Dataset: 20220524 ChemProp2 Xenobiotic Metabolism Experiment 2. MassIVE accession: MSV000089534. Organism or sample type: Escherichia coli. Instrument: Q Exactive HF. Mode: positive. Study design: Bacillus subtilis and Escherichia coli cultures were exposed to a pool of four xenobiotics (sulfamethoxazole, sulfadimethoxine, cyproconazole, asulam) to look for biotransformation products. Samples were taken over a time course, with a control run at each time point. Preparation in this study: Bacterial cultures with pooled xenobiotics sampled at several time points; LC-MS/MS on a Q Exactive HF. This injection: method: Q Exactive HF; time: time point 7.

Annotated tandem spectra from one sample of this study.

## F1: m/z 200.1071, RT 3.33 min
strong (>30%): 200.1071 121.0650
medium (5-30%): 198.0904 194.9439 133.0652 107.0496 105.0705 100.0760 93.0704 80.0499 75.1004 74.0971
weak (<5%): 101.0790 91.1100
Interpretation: Ion formula C13H14NO+; adduct and structure open.
Chance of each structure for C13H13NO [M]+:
4-(2-pyridin-1-ium-1-ylethyl)phenolate, [O-]c1ccc(CC[n+]2ccccc2)cc1 (0.24)
other (0.76)
Fragment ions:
200.1071 precursor
133.0652 C9H9O+ (C4H5N lost)
121.0650 C8H9O+ (C5H5N lost)
107.0496 C7H7O+ (C6H7N lost)
105.0705 C8H9+ (C5H5NO lost)
100.0760 C5H10NO+
93.0704 C7H9+
80.0499 C5H6N+

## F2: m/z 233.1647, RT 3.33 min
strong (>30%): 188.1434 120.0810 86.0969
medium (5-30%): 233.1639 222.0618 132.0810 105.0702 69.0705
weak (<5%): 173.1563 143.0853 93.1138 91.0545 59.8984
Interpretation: Ion formula C14H21N2O+; adduct and structure open. Likely class: Carboxylic acids and derivatives.
Fragment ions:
233.1639 precursor
188.1434 C13H18N+ (CH3NO lost)
132.0810 C9H10N+
120.0810 C8H10N+
105.0702 C8H9+
91.0545 C7H7+
86.0969 C5H12N+
69.0705 C5H9+

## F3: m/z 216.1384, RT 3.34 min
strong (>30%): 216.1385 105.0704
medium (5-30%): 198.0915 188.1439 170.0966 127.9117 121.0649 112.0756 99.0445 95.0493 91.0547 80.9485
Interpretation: Ion formula C14H18NO+; adduct and structure open.
Fragment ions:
216.1385 precursor
188.1439 C13H18N+ (CO lost)
170.0966 C12H12N+ (C2H6O lost)
121.0649 C8H9O+ (C6H9N lost)
112.0756 C6H10NO+
105.0704 C8H9+
95.0493 C6H7O+
91.0547 C7H7+

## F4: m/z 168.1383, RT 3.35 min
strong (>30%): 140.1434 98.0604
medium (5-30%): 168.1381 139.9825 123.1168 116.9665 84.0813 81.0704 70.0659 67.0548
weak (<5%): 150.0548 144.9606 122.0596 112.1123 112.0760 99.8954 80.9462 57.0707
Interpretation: Ion formula C10H18NO+; adduct and structure open.
Fragment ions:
168.1381 precursor
140.1434 C9H18N+ (CO lost)
123.1168 C9H15+ (CH3NO lost)
98.0604 C5H8NO+ (C5H10 lost)
84.0813 C5H10N+ (C5H8O lost)
81.0704 C6H9+ (C4H9NO lost)
70.0659 C4H8N+ (C6H10O lost)
67.0548 C5H7+

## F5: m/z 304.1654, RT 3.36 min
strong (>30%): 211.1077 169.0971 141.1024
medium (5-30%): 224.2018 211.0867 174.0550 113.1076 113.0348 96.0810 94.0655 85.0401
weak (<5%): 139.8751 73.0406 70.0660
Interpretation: Ion C16H22N3O3+, likely [M+H]+ of C16H21N3O3; structure open.
Chance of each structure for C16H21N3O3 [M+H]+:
CC(C)CC1NC(=O)C(CC(=O)Nc2ccccc2)NC1=O (in silico) (0.16)
other (0.84)
Fragment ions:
211.1077 C10H15N2O3+ (C6H7N lost)
211.0867 C13H11N2O+ (C3H11NO2 lost)
174.0550 C10H8NO2+
169.0971 C8H13N2O2+
141.1024 C7H13N2O+
113.1076 C6H13N2+
113.0348 C4H5N2O2+
96.0810 C6H10N+
94.0655 C6H8N+
85.0401 C3H5N2O+
73.0406 C2H5N2O+
70.0660 C4H8N+

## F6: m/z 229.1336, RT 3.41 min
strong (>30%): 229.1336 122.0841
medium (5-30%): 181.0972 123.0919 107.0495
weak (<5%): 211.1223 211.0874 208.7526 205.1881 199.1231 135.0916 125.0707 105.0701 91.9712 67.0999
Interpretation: Ion C14H17N2O+, likely [M+H]+ of C14H16N2O; structure open.
Chance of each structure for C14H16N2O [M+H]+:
2-(3,6-dimethylpyrazin-2-yl)-1-phenylethanol, Cc1cnc(C)c(CC(O)c2ccccc2)n1 (0.12)
other (0.88)
Fragment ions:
229.1336 precursor
135.0916 C8H11N2+ (C6H6O lost)
123.0919 C7H11N2+
122.0841 C7H10N2+•
107.0495 C7H7O+
105.0701 C8H9+

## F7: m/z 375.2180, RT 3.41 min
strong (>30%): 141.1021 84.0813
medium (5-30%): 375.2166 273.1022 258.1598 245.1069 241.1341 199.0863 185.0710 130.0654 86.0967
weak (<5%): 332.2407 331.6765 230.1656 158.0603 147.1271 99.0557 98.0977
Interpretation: Ion C23H27N4O+, likely [M+H]+ of C23H26N4O; structure open.
Chance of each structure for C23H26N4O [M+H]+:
NCCCCCNC(=O)C(c1c[nH]c2ccccc12)c1c[nH]c2ccccc12 (in silico) (0.12)
other (0.88)
Fragment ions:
375.2166 precursor
273.1022 C18H13N2O+
258.1598 C15H20N3O+
245.1069 C17H13N2+
241.1341 C15H17N2O+
199.0863 C12H11N2O+
185.0710 C11H9N2O+
158.0603 C10H8NO+
141.1021 C7H13N2O+
130.0654 C9H8N+
99.0557 C4H7N2O+
86.0967 C5H12N+
84.0813 C5H10N+

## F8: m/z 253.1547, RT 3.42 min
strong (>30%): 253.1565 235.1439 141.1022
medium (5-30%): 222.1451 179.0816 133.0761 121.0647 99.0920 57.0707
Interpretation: Ion C13H21N2O3+, likely [M+H]+ of C13H20N2O3; structure open.
Chance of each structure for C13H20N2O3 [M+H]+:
CC(C)(C)c1cc(NC(=O)C2CCOCC2)no1 (in silico) (0.15)
CC1C(=O)N(c2cc(C(C)(C)C)on2)C(O)C1C (0.06)
other (0.79)
Fragment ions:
253.1565 precursor
235.1439 C13H19N2O2+ (H2O lost)
179.0816 C9H11N2O2+ (C4H10O lost)
141.1022 C7H13N2O+
133.0761 C8H9N2+
121.0647 C8H9O+
99.0920 C5H11N2+
57.0707 C4H9+

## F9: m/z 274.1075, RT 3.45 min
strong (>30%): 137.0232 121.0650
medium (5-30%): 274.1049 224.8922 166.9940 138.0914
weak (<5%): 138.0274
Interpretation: Ion C15H16NO4+, likely [M+H]+ of C15H15NO4; structure open.
Chance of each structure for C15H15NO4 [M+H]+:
2,5-dihydroxy-N-[2-(4-hydroxyphenyl)ethyl]benzamide, O=C(NCCc1ccc(O)cc1)c1cc(O)ccc1O (0.05)
2,3-dihydroxy-N-[2-(4-hydroxyphenyl)ethyl]benzamide, O=C(NCCc1ccc(O)cc1)c1cccc(O)c1O (0.04)
3,4-dihydroxy-N-(4-hydroxyphenethyl)benzamide, O=C(NCCc1ccc(O)cc1)c1ccc(O)c(O)c1 (0.04)
other (0.87)
Fragment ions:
274.1049 precursor
138.0914 C8H12NO+
137.0232 C7H5O3+
121.0650 C8H9O+

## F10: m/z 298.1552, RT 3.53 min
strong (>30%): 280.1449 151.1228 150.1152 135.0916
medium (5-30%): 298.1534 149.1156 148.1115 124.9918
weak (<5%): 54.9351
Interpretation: Ion C17H20N3O2+, likely [M+H]+ of C17H19N3O2; structure open.
Fragment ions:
298.1534 precursor
280.1449 C17H18N3O+ (H2O lost)
151.1228 C9H15N2+
150.1152 C9H14N2+•
148.1115 C10H14N+
135.0916 C8H11N2+

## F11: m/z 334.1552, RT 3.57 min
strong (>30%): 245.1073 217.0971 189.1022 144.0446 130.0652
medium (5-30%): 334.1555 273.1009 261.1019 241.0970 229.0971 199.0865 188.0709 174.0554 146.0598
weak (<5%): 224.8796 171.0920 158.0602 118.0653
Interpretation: Ion C20H20N3O2+, likely [M+H]+ of C20H19N3O2; structure open. Likely class: Indoles and derivatives.
Fragment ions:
334.1555 precursor
261.1019 C17H13N2O+ (C3H7NO lost)
245.1073 C17H13N2+ (C3H7NO2 lost)
241.0970 C14H13N2O2+ (C6H7N lost)
229.0971 C13H13N2O2+
217.0971 C12H13N2O2+
199.0865 C12H11N2O+
189.1022 C11H13N2O+
188.0709 C11H10NO2+
174.0554 C10H8NO2+
146.0598 C9H8NO+
144.0446 C9H6NO+
130.0652 C9H8N+
118.0653 C8H8N+

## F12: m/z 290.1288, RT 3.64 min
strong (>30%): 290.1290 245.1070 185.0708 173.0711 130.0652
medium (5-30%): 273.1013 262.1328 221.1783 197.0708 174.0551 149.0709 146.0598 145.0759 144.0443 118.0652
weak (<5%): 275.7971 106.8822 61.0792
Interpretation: Ion formula C18H16N3O+; adduct and structure open.
Chance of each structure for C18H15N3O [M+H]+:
2,2-bis(1H-indol-3-yl)acetamide, NC(=O)C(c1c[nH]c2ccccc12)c1c[nH]c2ccccc12 (0.13)
O=C1CC2c3ccccc3NC2c2[nH]c3ccccc3c2N1 (0.07)
O=C(NCc1c[nH]c2ccccc12)c1cc2ccccc2[nH]1 (in silico) (0.05)
3-(1H-indol-3-ylmethyl)-1,3-dihydro-1,4-benzodiazepin-2-one, O=C1Nc2ccccc2C=NC1Cc1c[nH]c2ccccc12 (0.04)
other (0.71)
Fragment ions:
290.1290 precursor
245.1070 C17H13N2+ (CH3NO lost)
197.0708 C12H9N2O+ (C6H7N lost)
185.0708 C11H9N2O+
173.0711 C10H9N2O+
149.0709 C8H9N2O+
146.0598 C9H8NO+
145.0759 C9H9N2+
144.0443 C9H6NO+
130.0652 C9H8N+
118.0652 C8H8N+

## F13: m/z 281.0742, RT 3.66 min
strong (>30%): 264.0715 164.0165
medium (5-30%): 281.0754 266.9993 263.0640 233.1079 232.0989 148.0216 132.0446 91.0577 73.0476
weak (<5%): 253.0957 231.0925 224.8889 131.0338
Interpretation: Ion C16H13N2OS+, likely [M+H]+ of C16H12N2OS; structure open.
Chance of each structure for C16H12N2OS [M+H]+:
3-(1H-indol-3-ylsulfinyl)-1H-indole, O=S(c1c[nH]c2ccccc12)c1c[nH]c2ccccc12 (0.34)
2-(1H-indol-2-ylsulfinyl)-1H-indole, O=S(c1cc2ccccc2[nH]1)c1cc2ccccc2[nH]1 (0.10)
other (0.56)
Fragment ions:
281.0754 precursor
264.0715 C16H12N2S+•
263.0640 C16H11N2S+ (H2O lost)
233.1079 C16H13N2+ (OS lost)
231.0925 C16H11N2+ (H2OS lost)
164.0165 C8H6NOS+
148.0216 C8H6NS+
132.0446 C8H6NO+

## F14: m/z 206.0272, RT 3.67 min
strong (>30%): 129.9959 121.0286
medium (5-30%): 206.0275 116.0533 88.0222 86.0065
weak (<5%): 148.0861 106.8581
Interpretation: Ion C10H8NO2S+, likely [M+H]+ of C10H7NO2S; structure open. Likely class: Organooxygen compounds.
Chance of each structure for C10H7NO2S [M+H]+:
(4-hydroxyphenyl)-(1,3-thiazol-2-yl)methanone, O=C(c1ccc(O)cc1)c1nccs1 (0.44)
(2-hydroxyphenyl)-(1,3-thiazol-2-yl)methanone, O=C(c1nccs1)c1ccccc1O (0.32)
other (0.24)
Fragment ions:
206.0275 precursor
129.9959 C4H4NO2S+ (C6H4 lost)
121.0286 C7H5O2+ (C3H3NS lost)
86.0065 C3H4NS+

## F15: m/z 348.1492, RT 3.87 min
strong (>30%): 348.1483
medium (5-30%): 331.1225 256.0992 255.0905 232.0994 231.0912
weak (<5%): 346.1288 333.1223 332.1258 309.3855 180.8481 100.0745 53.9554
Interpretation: Ion C24H18N3+, likely [M+H]+ of C24H17N3; structure open. Likely class: Indoles and derivatives.
Chance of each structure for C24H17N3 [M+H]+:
2,3-bis(1H-indol-2-yl)-1H-indole, c1ccc2[nH]c(-c3[nH]c4ccccc4c3-c3cc4ccccc4[nH]3)cc2c1 (0.10)
2,3-bis(1H-indol-3-yl)-1H-indole, c1ccc2c(-c3[nH]c4ccccc4c3-c3c[nH]c4ccccc34)c[nH]c2c1 (0.10)
2,6-bis(1H-indol-2-yl)-1H-indole, c1ccc2[nH]c(-c3ccc4cc(-c5cc6ccccc6[nH]5)[nH]c4c3)cc2c1 (0.09)
2-(5,12-dihydroindolo[3,2-c]carbazol-6-yl)aniline, Nc1ccccc1-c1cc2c3ccccc3[nH]c2c2c1[nH]c1ccccc12 (0.05)
3,5-bis(1H-indol-2-yl)-1H-indole, c1ccc2[nH]c(-c3ccc4[nH]cc(-c5cc6ccccc6[nH]5)c4c3)cc2c1 (0.04)
other (0.62)
Fragment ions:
348.1483 precursor
331.1225 C24H15N2+ (NH3 lost)
256.0992 C18H12N2+•
232.0994 C16H12N2+•
231.0912 C16H11N2+

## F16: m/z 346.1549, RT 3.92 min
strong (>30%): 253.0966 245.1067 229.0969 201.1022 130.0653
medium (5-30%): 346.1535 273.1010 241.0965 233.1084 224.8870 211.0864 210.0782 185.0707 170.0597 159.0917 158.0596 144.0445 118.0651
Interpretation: Ion C21H20N3O2+, likely [M+H]+ of C21H19N3O2; structure open.
Fragment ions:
346.1535 precursor
253.0966 C15H13N2O2+ (C6H7N lost)
245.1067 C17H13N2+
241.0965 C14H13N2O2+
233.1084 C16H13N2+
229.0969 C13H13N2O2+
211.0864 C13H11N2O+
210.0782 C13H10N2O+•
201.1022 C12H13N2O+
185.0707 C11H9N2O+
170.0597 C11H8NO+
159.0917 C10H11N2+
158.0596 C10H8NO+
144.0445 C9H6NO+
130.0653 C9H8N+
118.0651 C8H8N+

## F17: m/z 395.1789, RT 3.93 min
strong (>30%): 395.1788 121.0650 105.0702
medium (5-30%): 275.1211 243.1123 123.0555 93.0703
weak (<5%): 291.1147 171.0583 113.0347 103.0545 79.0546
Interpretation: Ion formula C23H27N2O2S+; adduct and structure open.
Fragment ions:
395.1788 precursor
275.1211 C15H19N2OS+
243.1123 C14H15N2O2+
171.0583 C7H11N2OS+
123.0555 C6H7N2O+
121.0650 C8H9O+
105.0702 C8H9+
103.0545 C8H7+
93.0703 C7H9+

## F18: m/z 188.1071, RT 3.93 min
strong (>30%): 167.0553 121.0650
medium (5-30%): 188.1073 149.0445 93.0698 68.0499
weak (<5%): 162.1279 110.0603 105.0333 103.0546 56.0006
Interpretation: Ion formula C12H14NO+; adduct and structure open.
Fragment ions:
188.1073 precursor
121.0650 C8H9O+ (C4H5N lost)
93.0698 C7H9+ (C5H5NO lost)
68.0499 C4H6N+

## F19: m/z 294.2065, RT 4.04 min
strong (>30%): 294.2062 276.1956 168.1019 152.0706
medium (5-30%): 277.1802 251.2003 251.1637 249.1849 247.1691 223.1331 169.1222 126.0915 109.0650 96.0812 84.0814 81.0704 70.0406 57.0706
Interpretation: Ion C17H28NO3+, likely [M+H]+ of C17H27NO3; structure open. Likely class: Pyrans.
Fragment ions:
294.2062 precursor
277.1802 C17H25O3+ (NH3 lost)
276.1956 C17H26NO2+ (H2O lost)
251.2003 C16H27O2+ (HNCO lost)
251.1637 C15H23O3+ (C2H5N lost)
249.1849 C16H25O2+ (CH3NO lost)
247.1691 C16H23O2+ (CH5NO lost)
223.1331 C13H19O3+ (C4H9N lost)
169.1222 C10H17O2+
168.1019 C9H14NO2+
152.0706 C8H10NO2+
126.0915 C7H12NO+
109.0650 C7H9O+
96.0812 C6H10N+
84.0814 C5H10N+
81.0704 C6H9+
57.0706 C4H9+

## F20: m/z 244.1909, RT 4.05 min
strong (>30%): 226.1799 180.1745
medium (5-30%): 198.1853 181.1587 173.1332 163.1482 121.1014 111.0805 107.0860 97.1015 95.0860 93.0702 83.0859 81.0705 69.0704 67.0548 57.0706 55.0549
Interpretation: Ion C13H26NO3+, likely [M+H]+ of C13H25NO3; structure open.
Chance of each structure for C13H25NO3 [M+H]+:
13-amino-13-oxotridecanoic acid, NC(=O)CCCCCCCCCCCC(=O)O (in silico) (0.21)
other (0.79)
Fragment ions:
226.1799 C13H24NO2+ (H2O lost)
198.1853 C12H24NO+ (CH2O2 lost)
181.1587 C12H21O+ (CH5NO2 lost)
180.1745 C12H22N+ (CH2O2 + H2O lost)
173.1332 C13H17+ (H9NO3 lost)
163.1482 C12H19+ (CH7NO3 lost)
121.1014 C9H13+
111.0805 C7H11O+
107.0860 C8H11+
97.1015 C7H13+
95.0860 C7H11+
93.0702 C7H9+
83.0859 C6H11+
81.0705 C6H9+
69.0704 C5H9+
67.0548 C5H7+
57.0706 C4H9+
55.0549 C4H7+

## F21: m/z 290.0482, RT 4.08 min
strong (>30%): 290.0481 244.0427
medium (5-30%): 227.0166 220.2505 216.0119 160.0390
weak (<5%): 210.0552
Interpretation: Ion C14H12NO4S+, likely [M+H]+ of C14H11NO4S; structure open.
Fragment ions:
290.0481 precursor
244.0427 C13H10NO2S+ (CH2O2 lost)
227.0166 C13H7O2S+ (CH5NO2 lost)
216.0119 C11H6NO2S+ (C3H6O2 lost)
210.0552 C13H8NO2+ (CH4O2S lost)
160.0390 C9H6NO2+

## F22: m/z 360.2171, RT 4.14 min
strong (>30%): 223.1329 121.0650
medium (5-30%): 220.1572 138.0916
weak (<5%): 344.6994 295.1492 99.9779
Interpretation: Ion formula C21H30NO4+; adduct and structure open.
Fragment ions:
223.1329 C13H19O3+
138.0916 C8H12NO+
121.0650 C8H9O+

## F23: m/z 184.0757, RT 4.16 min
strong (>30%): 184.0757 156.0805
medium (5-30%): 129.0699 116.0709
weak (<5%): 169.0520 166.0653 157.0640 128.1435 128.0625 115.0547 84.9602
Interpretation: Ion formula C12H10NO+; adduct and structure open.
Fragment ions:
184.0757 precursor
169.0520 C11H7NO+•
166.0653 C12H8N+ (H2O lost)
157.0640 C11H9O+ (HCN lost)
156.0805 C11H10N+ (CO lost)
129.0699 C10H9+ (C2HNO lost)
115.0547 C9H7+ (C3H3NO lost)

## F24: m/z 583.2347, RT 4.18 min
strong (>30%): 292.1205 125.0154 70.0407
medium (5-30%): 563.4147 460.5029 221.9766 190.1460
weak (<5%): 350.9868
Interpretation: Ion formula C30H37Cl2N6O2+; adduct and structure open.
Fragment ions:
292.1205 C16H14N5O+
125.0154 C7H6Cl+

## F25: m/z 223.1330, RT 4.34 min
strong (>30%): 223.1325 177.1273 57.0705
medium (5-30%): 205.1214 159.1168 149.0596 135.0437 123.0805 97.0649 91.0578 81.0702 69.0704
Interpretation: Ion C13H19O3+, likely [M+H]+ of C13H18O3; structure open.
Fragment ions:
223.1325 precursor
177.1273 C12H17O+ (CH2O2 lost)
159.1168 C12H15+ (CH2O2 + H2O lost)
149.0596 C9H9O2+ (C4H10O lost)
135.0437 C8H7O2+ (C5H12O lost)
123.0805 C8H11O+
97.0649 C6H9O+
81.0702 C6H9+
69.0704 C5H9+
57.0705 C4H9+

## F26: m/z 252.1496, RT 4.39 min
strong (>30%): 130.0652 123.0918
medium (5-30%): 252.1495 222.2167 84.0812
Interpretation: Ion C16H18N3+, likely [M+H]+ of C16H17N3; structure open. Likely class: Indoles and derivatives.
Fragment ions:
252.1495 precursor
130.0652 C9H8N+
123.0918 C7H11N2+
84.0812 C5H10N+

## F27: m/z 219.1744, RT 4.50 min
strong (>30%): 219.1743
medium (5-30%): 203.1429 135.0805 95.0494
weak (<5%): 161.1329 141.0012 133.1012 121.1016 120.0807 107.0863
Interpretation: The ion is best explained as C15H23O+.
Fragment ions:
219.1743 precursor
203.1429 C14H19O+ (CH4 lost)
161.1329 C12H17+ (C3H6O lost)
135.0805 C9H11O+ (C6H12 lost)
133.1012 C10H13+ (C5H10O lost)
121.1016 C9H13+ (C6H10O lost)
107.0863 C8H11+
95.0494 C6H7O+

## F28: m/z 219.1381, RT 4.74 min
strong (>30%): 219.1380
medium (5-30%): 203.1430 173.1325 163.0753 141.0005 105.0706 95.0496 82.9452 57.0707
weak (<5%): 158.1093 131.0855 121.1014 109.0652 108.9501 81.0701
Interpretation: Ion formula C14H19O2+; adduct and structure open.
Fragment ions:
219.1380 precursor
173.1325 C13H17+ (CH2O2 lost)
163.0753 C10H11O2+ (C4H8 lost)
158.1093 C12H14+•
131.0855 C10H11+ (C4H8O2 lost)
121.1014 C9H13+ (C5H6O2 lost)
109.0652 C7H9O+
105.0706 C8H9+
95.0496 C6H7O+
81.0701 C6H9+
57.0707 C4H9+

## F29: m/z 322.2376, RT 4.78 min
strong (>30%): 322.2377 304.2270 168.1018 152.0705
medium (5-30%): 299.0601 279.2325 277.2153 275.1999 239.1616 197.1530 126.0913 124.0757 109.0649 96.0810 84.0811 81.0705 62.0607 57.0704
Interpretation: Ion C19H32NO3+, likely [M+H]+ of C19H31NO3; structure open.
Fragment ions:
322.2377 precursor
304.2270 C19H30NO2+ (H2O lost)
279.2325 C18H31O2+ (HNCO lost)
197.1530 C12H21O2+
168.1018 C9H14NO2+
152.0705 C8H10NO2+
126.0913 C7H12NO+
124.0757 C7H10NO+
109.0649 C7H9O+
96.0810 C6H10N+
84.0811 C5H10N+
81.0705 C6H9+
62.0607 C2H8NO+
57.0704 C4H9+
